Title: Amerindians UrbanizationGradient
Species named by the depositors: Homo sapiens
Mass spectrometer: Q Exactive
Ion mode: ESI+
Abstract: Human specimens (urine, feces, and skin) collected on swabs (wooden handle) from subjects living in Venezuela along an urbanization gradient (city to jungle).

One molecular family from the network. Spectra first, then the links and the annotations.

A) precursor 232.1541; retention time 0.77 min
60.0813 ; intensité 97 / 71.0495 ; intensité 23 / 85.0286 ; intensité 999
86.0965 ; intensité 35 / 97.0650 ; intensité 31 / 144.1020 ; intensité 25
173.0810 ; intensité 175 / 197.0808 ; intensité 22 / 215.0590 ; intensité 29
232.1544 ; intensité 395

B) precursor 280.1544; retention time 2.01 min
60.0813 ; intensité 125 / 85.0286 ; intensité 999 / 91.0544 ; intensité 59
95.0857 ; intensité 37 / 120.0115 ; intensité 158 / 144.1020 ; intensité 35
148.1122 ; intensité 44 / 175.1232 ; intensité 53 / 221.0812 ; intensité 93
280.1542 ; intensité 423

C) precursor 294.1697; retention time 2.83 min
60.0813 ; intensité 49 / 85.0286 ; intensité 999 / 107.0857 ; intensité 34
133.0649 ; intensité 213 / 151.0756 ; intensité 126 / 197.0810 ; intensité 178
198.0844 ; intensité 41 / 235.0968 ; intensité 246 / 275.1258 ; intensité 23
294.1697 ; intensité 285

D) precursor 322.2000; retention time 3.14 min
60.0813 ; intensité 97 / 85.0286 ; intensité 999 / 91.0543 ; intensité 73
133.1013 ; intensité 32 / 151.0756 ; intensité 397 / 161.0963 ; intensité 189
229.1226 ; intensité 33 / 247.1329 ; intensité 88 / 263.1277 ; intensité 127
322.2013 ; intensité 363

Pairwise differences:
C - A: 62.0155 (+C5H2)
B - A: 48.0003 (+C4)
D - A: 90.0459 (+C7H6)

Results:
A: Lipid CAR 4:0 (C11H22NO4, [M]+), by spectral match. Branching and the place of the chain on the backbone are not determined.
C: Tentative composition C16H24NO4+. Estimated probability 0.63.
B: [M]+ of C15H22NO4. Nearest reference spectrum Phenylacetyl-carnitine, c1cccc(CC(=O)OC(CC(=O)O)C[N+](C)(C)C)c1; the fit is partial, so an isomer is as likely.
D: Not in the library, but it fragments like CAR 5:0 offset by +76.0313 = +C6H4. (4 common, 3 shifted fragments) That gives C18H27NO4 ([M+H]+). The formula is firmer than the structure.
